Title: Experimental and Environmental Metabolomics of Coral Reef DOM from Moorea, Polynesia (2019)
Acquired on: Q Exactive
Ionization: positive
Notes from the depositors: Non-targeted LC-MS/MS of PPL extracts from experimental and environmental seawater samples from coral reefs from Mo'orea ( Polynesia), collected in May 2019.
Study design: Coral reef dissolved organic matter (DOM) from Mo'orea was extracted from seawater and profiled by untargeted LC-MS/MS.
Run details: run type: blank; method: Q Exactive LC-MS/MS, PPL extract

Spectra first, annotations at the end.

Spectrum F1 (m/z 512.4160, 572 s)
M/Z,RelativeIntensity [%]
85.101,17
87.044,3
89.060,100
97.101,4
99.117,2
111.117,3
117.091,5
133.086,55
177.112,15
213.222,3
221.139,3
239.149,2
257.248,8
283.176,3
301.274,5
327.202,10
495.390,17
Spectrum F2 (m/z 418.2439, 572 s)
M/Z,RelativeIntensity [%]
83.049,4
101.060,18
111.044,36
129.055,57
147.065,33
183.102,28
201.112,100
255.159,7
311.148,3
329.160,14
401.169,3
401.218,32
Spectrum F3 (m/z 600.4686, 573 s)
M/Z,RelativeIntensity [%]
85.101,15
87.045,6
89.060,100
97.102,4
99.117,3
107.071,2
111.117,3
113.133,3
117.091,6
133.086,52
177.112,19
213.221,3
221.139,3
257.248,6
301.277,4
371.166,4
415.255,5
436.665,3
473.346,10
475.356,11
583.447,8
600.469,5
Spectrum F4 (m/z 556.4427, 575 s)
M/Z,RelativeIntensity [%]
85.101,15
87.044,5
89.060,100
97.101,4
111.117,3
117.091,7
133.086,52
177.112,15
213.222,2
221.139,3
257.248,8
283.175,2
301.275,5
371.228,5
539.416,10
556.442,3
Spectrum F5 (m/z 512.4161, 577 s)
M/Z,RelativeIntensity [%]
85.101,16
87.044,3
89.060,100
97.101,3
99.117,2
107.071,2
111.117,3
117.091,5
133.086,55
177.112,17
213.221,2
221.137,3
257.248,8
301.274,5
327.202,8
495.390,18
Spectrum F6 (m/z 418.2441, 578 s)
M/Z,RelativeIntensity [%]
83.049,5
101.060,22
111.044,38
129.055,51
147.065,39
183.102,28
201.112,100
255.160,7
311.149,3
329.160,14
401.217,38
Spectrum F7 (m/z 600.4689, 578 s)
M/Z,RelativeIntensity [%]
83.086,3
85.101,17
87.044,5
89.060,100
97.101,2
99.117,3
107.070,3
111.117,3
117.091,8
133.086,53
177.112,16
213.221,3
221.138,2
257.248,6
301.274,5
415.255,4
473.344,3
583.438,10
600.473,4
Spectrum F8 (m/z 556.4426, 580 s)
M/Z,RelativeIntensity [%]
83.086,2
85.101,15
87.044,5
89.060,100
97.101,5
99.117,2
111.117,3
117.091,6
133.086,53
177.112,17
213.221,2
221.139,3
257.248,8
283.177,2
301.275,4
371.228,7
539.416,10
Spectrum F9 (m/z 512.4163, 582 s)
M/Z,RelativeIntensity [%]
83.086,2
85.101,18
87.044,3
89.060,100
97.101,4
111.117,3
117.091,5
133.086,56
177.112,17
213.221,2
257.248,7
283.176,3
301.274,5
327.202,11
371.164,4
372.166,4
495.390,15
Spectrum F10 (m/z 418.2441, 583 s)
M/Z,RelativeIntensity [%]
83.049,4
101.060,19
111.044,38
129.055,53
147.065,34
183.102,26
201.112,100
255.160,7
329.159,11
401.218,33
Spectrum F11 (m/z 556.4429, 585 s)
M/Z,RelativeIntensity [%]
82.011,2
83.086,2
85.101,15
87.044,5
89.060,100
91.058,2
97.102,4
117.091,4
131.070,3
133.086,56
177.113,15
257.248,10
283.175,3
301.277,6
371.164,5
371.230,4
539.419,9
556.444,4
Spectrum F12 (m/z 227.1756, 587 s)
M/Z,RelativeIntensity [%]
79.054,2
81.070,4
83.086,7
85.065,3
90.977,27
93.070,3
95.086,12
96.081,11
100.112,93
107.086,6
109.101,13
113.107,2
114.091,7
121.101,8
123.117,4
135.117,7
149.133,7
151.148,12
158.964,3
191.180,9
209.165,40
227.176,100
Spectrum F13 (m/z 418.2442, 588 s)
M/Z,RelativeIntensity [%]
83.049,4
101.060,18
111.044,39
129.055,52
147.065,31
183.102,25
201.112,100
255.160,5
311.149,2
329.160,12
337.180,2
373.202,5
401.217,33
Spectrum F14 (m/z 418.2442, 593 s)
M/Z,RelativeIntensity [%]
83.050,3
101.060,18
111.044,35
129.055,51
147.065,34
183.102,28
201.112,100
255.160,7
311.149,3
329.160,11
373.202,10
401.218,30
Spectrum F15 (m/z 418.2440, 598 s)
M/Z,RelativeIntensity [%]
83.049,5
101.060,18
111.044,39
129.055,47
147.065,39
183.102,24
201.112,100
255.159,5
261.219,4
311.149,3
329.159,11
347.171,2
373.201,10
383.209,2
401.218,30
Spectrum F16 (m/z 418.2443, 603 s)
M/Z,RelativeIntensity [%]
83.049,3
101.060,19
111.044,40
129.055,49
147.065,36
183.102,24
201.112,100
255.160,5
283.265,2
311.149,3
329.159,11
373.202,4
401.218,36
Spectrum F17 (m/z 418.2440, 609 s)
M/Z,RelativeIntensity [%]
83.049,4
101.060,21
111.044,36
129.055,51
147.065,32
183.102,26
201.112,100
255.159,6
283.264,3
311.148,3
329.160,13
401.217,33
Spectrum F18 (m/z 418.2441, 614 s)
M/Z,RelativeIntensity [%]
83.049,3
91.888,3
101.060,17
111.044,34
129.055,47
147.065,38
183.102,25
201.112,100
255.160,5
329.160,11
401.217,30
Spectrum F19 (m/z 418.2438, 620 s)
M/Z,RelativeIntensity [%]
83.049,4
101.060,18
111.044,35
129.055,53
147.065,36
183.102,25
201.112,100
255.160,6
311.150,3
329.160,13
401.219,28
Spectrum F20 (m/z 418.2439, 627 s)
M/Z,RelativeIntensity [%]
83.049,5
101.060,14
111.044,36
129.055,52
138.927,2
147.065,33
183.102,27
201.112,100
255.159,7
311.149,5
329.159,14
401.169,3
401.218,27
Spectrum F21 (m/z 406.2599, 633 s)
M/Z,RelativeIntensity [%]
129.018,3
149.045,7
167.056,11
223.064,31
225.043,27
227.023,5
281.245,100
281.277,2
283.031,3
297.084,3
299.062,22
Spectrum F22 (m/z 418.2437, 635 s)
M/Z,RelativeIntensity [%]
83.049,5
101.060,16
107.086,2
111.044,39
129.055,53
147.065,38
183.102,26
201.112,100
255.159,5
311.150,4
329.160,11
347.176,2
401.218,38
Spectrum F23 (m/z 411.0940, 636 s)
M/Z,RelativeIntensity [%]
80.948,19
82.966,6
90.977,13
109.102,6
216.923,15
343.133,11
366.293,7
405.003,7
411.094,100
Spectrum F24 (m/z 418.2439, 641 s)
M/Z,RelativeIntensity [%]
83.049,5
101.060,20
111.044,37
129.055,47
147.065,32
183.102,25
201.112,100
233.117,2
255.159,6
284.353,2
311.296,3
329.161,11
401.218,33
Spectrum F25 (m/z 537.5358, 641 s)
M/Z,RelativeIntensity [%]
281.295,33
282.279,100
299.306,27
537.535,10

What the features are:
F1 (512.4160): Composition C26H58NO8+; not identified further.
Peak formulas, by exact mass: m/z 85.101 C6H13+ | m/z 89.060 C4H9O2+ | m/z 97.101 C7H13+ | m/z 117.091 C6H13O2+ | m/z 133.086 C6H13O3+ | m/z 177.112 C8H17O4+ | m/z 257.248 C16H33O2+ | m/z 327.202 C14H31O8+ | m/z 495.390 C26H55O8+ loss of NH3
F2 (418.2439): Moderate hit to (AA-BD)2 cylic, O=C1CCCCC(=O)OCCCCOC(=O)CCCCC(=O)OCCCCO1; C20H32O8 as [M+NH4]+. The formula is firmer than the structure.
Peak formulas, by exact mass: m/z 83.049 C5H7O+ | m/z 101.060 C5H9O2+ | m/z 111.044 C6H7O2+ | m/z 129.055 C6H9O3+ | m/z 147.065 C6H11O4+ | m/z 183.102 C10H15O3+ | m/z 201.112 C10H17O4+ | m/z 255.159 C14H23O4+ | m/z 401.218 C20H33O8+ loss of NH3
F3 (600.4686): Composition C30H66NO10+; not identified further. Likely class: Organooxygen compounds. (p = 1.00).
Peak formulas, by exact mass: m/z 85.101 C6H13+ | m/z 87.045 C4H7O2+ | m/z 89.060 C4H9O2+ | m/z 97.102 C7H13+ | m/z 117.091 C6H13O2+ | m/z 133.086 C6H13O3+ | m/z 177.112 C8H17O4+ | m/z 257.248 C16H33O2+ | m/z 415.255 C18H39O10+ | m/z 600.469 C30H66NO10+ (precursor)
F4 (556.4427): Composition C28H62NO9+; not identified further. Likely class: Organooxygen compounds.
Peak formulas, by exact mass: m/z 85.101 C6H13+ | m/z 87.044 C4H7O2+ | m/z 89.060 C4H9O2+ | m/z 117.091 C6H13O2+ | m/z 133.086 C6H13O3+ | m/z 177.112 C8H17O4+ | m/z 257.248 C16H33O2+ | m/z 301.275 C18H37O3+ | m/z 371.228 C16H35O9+ | m/z 539.416 C28H59O9+ loss of NH3 | m/z 556.442 C28H62NO9+ (precursor)
F5 (512.4161): Composition C26H58NO8+; not identified further. Likely class: Organooxygen compounds.
Peak formulas, by exact mass: m/z 85.101 C6H13+ | m/z 89.060 C4H9O2+ | m/z 117.091 C6H13O2+ | m/z 133.086 C6H13O3+ | m/z 177.112 C8H17O4+ | m/z 257.248 C16H33O2+ | m/z 327.202 C14H31O8+ | m/z 495.390 C26H55O8+ loss of NH3
F6 (418.2441): C20H32O8, [M+NH4]+: (AA-BD)2 cylic or an isomer (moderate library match). O=C1CCCCC(=O)OCCCCOC(=O)CCCCC(=O)OCCCCO1.
Peak formulas, by exact mass: m/z 83.049 C5H7O+ | m/z 101.060 C5H9O2+ | m/z 111.044 C6H7O2+ | m/z 129.055 C6H9O3+ | m/z 147.065 C6H11O4+ | m/z 183.102 C10H15O3+ | m/z 201.112 C10H17O4+ | m/z 255.160 C14H23O4+ | m/z 401.217 C20H33O8+ loss of NH3
F7 (600.4689): Composition C30H66NO10+; not identified further. Likely class: Organooxygen compounds.
Peak formulas, by exact mass: m/z 85.101 C6H13+ | m/z 87.044 C4H7O2+ | m/z 89.060 C4H9O2+ | m/z 117.091 C6H13O2+ | m/z 133.086 C6H13O3+ | m/z 177.112 C8H17O4+ | m/z 257.248 C16H33O2+ | m/z 301.274 C18H37O3+ | m/z 415.255 C18H39O10+ | m/z 600.473 C30H66NO10+ (precursor)
F8 (556.4426): Composition C28H62NO9+; not identified further. Likely class: Organooxygen compounds.
Peak formulas, by exact mass: m/z 85.101 C6H13+ | m/z 87.044 C4H7O2+ | m/z 89.060 C4H9O2+ | m/z 97.101 C7H13+ | m/z 117.091 C6H13O2+ | m/z 133.086 C6H13O3+ | m/z 177.112 C8H17O4+ | m/z 257.248 C16H33O2+ | m/z 301.275 C18H37O3+ | m/z 371.228 C16H35O9+ | m/z 539.416 C28H59O9+ loss of NH3
F9 (512.4163): Composition C26H58NO8+; not identified further. (p = 0.99).
Peak formulas, by exact mass: m/z 85.101 C6H13+ | m/z 89.060 C4H9O2+ | m/z 97.101 C7H13+ | m/z 117.091 C6H13O2+ | m/z 133.086 C6H13O3+ | m/z 177.112 C8H17O4+ | m/z 257.248 C16H33O2+ | m/z 327.202 C14H31O8+ | m/z 495.390 C26H55O8+ loss of NH3
F10 (418.2441): Level 3: C20H32O8 | [M+NH4]+ | (AA-BD)2 cylic or isomer | O=C1CCCCC(=O)OCCCCOC(=O)CCCCC(=O)OCCCCO1.
Peak formulas, by exact mass: m/z 83.049 C5H7O+ | m/z 101.060 C5H9O2+ | m/z 111.044 C6H7O2+ | m/z 129.055 C6H9O3+ | m/z 147.065 C6H11O4+ | m/z 183.102 C10H15O3+ | m/z 201.112 C10H17O4+ | m/z 255.160 C14H23O4+ | m/z 401.218 C20H33O8+ loss of NH3
F11 (556.4429): Composition C28H62NO9+; not identified further. (p = 1.00).
Peak formulas, by exact mass: m/z 85.101 C6H13+ | m/z 87.044 C4H7O2+ | m/z 89.060 C4H9O2+ | m/z 97.102 C7H13+ | m/z 117.091 C6H13O2+ | m/z 133.086 C6H13O3+ | m/z 177.113 C8H17O4+ | m/z 257.248 C16H33O2+ | m/z 556.444 C28H62NO9+ (precursor)
F12 (227.1756): Composition C12H23N2O2+; not identified further. (p = 1.00).
Peak formulas, by exact mass: m/z 83.086 C6H11+ | m/z 95.086 C7H11+ | m/z 96.081 C6H10N+ | m/z 100.112 C6H14N+ | m/z 107.086 C8H11+ | m/z 109.101 C8H13+ | m/z 114.091 C6H12NO+ | m/z 121.101 C9H13+ | m/z 123.117 C9H15+ | m/z 135.117 C10H15+ loss of C2H8N2O2 | m/z 149.133 C11H17+ loss of CH6N2O2 | m/z 151.148 C11H19+ loss of CH4N2O2 | m/z 209.165 C12H21N2O+ loss of H2O | m/z 227.176 C12H23N2O2+ (precursor)
F13 (418.2442): Formula C20H32O8, ion [M+NH4]+. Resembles (AA-BD)2 cylic (O=C1CCCCC(=O)OCCCCOC(=O)CCCCC(=O)OCCCCO1) but not peak for peak; possibly an isomer.
Peak formulas, by exact mass: m/z 83.049 C5H7O+ | m/z 101.060 C5H9O2+ | m/z 111.044 C6H7O2+ | m/z 129.055 C6H9O3+ | m/z 147.065 C6H11O4+ | m/z 183.102 C10H15O3+ | m/z 201.112 C10H17O4+ | m/z 255.160 C14H23O4+ | m/z 401.217 C20H33O8+ loss of NH3
F14 (418.2442): [M+NH4]+ of C20H32O8. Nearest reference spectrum (AA-BD)2 cylic, O=C1CCCCC(=O)OCCCCOC(=O)CCCCC(=O)OCCCCO1; the fit is partial, so an isomer is as likely.
Peak formulas, by exact mass: m/z 83.050 C5H7O+ | m/z 101.060 C5H9O2+ | m/z 111.044 C6H7O2+ | m/z 129.055 C6H9O3+ | m/z 147.065 C6H11O4+ | m/z 183.102 C10H15O3+ | m/z 201.112 C10H17O4+ | m/z 255.160 C14H23O4+ | m/z 401.218 C20H33O8+ loss of NH3
F15 (418.2440): Formula C20H32O8, ion [M+NH4]+. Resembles (AA-BD)2 cylic (O=C1CCCCC(=O)OCCCCOC(=O)CCCCC(=O)OCCCCO1) but not peak for peak; possibly an isomer.
Peak formulas, by exact mass: m/z 83.049 C5H7O+ | m/z 101.060 C5H9O2+ | m/z 111.044 C6H7O2+ | m/z 129.055 C6H9O3+ | m/z 147.065 C6H11O4+ | m/z 183.102 C10H15O3+ | m/z 201.112 C10H17O4+ | m/z 255.159 C14H23O4+ | m/z 401.218 C20H33O8+ loss of NH3
F16 (418.2443): Level 3: C20H32O8 | [M+NH4]+ | (AA-BD)2 cylic or isomer | O=C1CCCCC(=O)OCCCCOC(=O)CCCCC(=O)OCCCCO1.
Peak formulas, by exact mass: m/z 83.049 C5H7O+ | m/z 101.060 C5H9O2+ | m/z 111.044 C6H7O2+ | m/z 129.055 C6H9O3+ | m/z 147.065 C6H11O4+ | m/z 183.102 C10H15O3+ | m/z 201.112 C10H17O4+ | m/z 255.160 C14H23O4+ | m/z 401.218 C20H33O8+ loss of NH3
F17 (418.2440): Tentative: (AA-BD)2 cylic (C20H32O8, [M+NH4]+), O=C1CCCCC(=O)OCCCCOC(=O)CCCCC(=O)OCCCCO1, or a close isomer.
Peak formulas, by exact mass: m/z 83.049 C5H7O+ | m/z 101.060 C5H9O2+ | m/z 111.044 C6H7O2+ | m/z 129.055 C6H9O3+ | m/z 147.065 C6H11O4+ | m/z 183.102 C10H15O3+ | m/z 201.112 C10H17O4+ | m/z 255.159 C14H23O4+ | m/z 401.217 C20H33O8+ loss of NH3
F18 (418.2441): Formula C20H32O8, ion [M+NH4]+. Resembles (AA-BD)2 cylic (O=C1CCCCC(=O)OCCCCOC(=O)CCCCC(=O)OCCCCO1) but not peak for peak; possibly an isomer.
Peak formulas, by exact mass: m/z 83.049 C5H7O+ | m/z 101.060 C5H9O2+ | m/z 111.044 C6H7O2+ | m/z 129.055 C6H9O3+ | m/z 147.065 C6H11O4+ | m/z 183.102 C10H15O3+ | m/z 201.112 C10H17O4+ | m/z 255.160 C14H23O4+ | m/z 401.217 C20H33O8+ loss of NH3
F19 (418.2438): Level 3: C20H32O8 | [M+NH4]+ | (AA-BD)2 cylic or isomer | O=C1CCCCC(=O)OCCCCOC(=O)CCCCC(=O)OCCCCO1.
Peak formulas, by exact mass: m/z 83.049 C5H7O+ | m/z 101.060 C5H9O2+ | m/z 111.044 C6H7O2+ | m/z 129.055 C6H9O3+ | m/z 147.065 C6H11O4+ | m/z 183.102 C10H15O3+ | m/z 201.112 C10H17O4+ | m/z 255.160 C14H23O4+ | m/z 401.219 C20H33O8+ loss of NH3
F20 (418.2439): Level 3: C20H32O8 | [M+NH4]+ | (AA-BD)2 cylic or isomer | O=C1CCCCC(=O)OCCCCOC(=O)CCCCC(=O)OCCCCO1.
Peak formulas, by exact mass: m/z 83.049 C5H7O+ | m/z 101.060 C5H9O2+ | m/z 111.044 C6H7O2+ | m/z 129.055 C6H9O3+ | m/z 147.065 C6H11O4+ | m/z 183.102 C10H15O3+ | m/z 201.112 C10H17O4+ | m/z 255.159 C14H23O4+ | m/z 401.218 C20H33O8+ loss of NH3
F21 (406.2599): Not annotated.
F22 (418.2437): Level 3: C20H32O8 | [M+NH4]+ | (AA-BD)2 cylic or isomer | C1CCCOC(=O)CCCCC(=O)OCCCCOC(=O)CCCCC(=O)O1.
Peak formulas, by exact mass: m/z 83.049 C5H7O+ | m/z 101.060 C5H9O2+ | m/z 111.044 C6H7O2+ | m/z 129.055 C6H9O3+ | m/z 147.065 C6H11O4+ | m/z 183.102 C10H15O3+ | m/z 201.112 C10H17O4+ | m/z 255.159 C14H23O4+ | m/z 401.218 C20H33O8+ loss of NH3
F23 (411.0940): Unknown.
F24 (418.2439): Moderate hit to (AA-BD)2 cylic, O=C1CCCCC(=O)OCCCCOC(=O)CCCCC(=O)OCCCCO1; C20H32O8 as [M+NH4]+. The formula is firmer than the structure.
Peak formulas, by exact mass: m/z 83.049 C5H7O+ | m/z 101.060 C5H9O2+ | m/z 111.044 C6H7O2+ | m/z 129.055 C6H9O3+ | m/z 147.065 C6H11O4+ | m/z 183.102 C10H15O3+ | m/z 201.112 C10H17O4+ | m/z 255.159 C14H23O4+ | m/z 401.218 C20H33O8+ loss of NH3
F25 (537.5358): Composition C34H69N2O2+; not identified further. Likely class: Fatty Acyls. (p = 1.00).
Peak formulas, by exact mass: m/z 281.295 C18H37N2+ | m/z 282.279 C18H36NO+ | m/z 299.306 C18H39N2O+ | m/z 537.535 C34H69N2O2+ (precursor)
